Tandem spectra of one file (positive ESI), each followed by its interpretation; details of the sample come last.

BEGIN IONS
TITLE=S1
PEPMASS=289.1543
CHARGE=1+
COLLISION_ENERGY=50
59.9710 2
70.0650 100 C4H8N+
96.0812 3
103.0546 4 C8H7+
105.0706 4
107.0498 3
112.1128 2
118.0654 3
120.0808 11 C8H10N+
129.0699 3
130.0652 3
146.0964 41 C10H12N+
158.0597 5 C10H8NO+
160.0758 2
192.1019 46 C11H14NO2+
243.1506 3
289.1562 4 C16H21N2O3+ (precursor)
END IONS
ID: Likely formula C16H20N2O3 ([M+H]+, ion C16H21N2O3+). Retention time: 1.3 min.

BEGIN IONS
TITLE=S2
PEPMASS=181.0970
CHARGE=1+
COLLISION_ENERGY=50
54.0165 1
56.0494 3 C3H6N+
59.0012 1
68.0491 2 C4H6N+
70.0650 43 C4H8N+
82.0650 2
84.0443 15 C4H6NO+
97.0753 2 C5H9N2+
125.0708 52 C6H9N2O+
135.0918 3 C8H11N2+
153.0656 2 C7H9N2O2+
153.1022 14 C8H13N2O+
153.1387 3
163.0860 2 C9H11N2O+
181.0971 100 C9H13N2O2+ (precursor)
END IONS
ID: The ion is C9H13N2O2+. Retention time: 1.3 min.

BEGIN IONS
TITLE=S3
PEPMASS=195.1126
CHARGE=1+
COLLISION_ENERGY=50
70.0650 100 C4H8N+
84.0444 2
98.0599 59 C5H8NO+
125.0712 5 C6H9N2O+
177.1019 3
195.1127 62 C10H15N2O2+ (precursor)
END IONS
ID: The ion is C10H15N2O2+. Retention time: 1.3 min.

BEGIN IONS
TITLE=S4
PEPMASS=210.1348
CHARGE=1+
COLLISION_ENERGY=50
68.0494 2
69.0698 3
70.0650 100 C4H8N+
72.0442 3
72.0806 8 C4H10N+
84.0443 4 C4H6NO+
84.0808 4 C5H10N+
86.0602 4
86.0963 18 C5H12N+
98.0599 36 C5H8NO+
111.0555 5 C5H7N2O+
114.0912 4 C6H12NO+
126.0554 2
138.1278 5
154.0740 4
165.0968 5
183.1482 7
194.1351 4
END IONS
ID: The ion is C9H16N5O+. Retention time: 1.3 min.
Chance of each structure for C9H15N5O [M+H]+: 0.10 N-[2-(triazol-1-yl)ethyl]pyrrolidine-2-carboxamide, O=C(NCCn1ccnn1)C1CCCN1 | 0.90 other

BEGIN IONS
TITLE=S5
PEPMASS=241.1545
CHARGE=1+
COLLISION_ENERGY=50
70.0650 100 C4H8N+
72.0807 6 C4H10N+
82.0653 4 C5H8N+
86.0964 4 C5H12N+
98.0966 3 C6H12N+
144.1021 4 C7H14NO2+
195.1488 2 C11H19N2O+
241.1542 4 C12H21N2O3+ (precursor)
END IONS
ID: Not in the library, but it fragments like Pro-ile (CCC(C)C(NC(=O)C1CCCN1)C(=O)O) offset by +12.0000 = +C. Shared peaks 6, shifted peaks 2. Likely C12H20N2O3, observed as [M+H]+. The formula is firmer than the structure. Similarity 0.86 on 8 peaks. Retention time: 1.3 min.

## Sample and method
Species: Escherichia coli
Acquired on: Thermo Orbitrap Exploris 240
Material: culture supernatant
Time: 0 h
Dose: 4x MIC
Strain: clinical isolate
Title: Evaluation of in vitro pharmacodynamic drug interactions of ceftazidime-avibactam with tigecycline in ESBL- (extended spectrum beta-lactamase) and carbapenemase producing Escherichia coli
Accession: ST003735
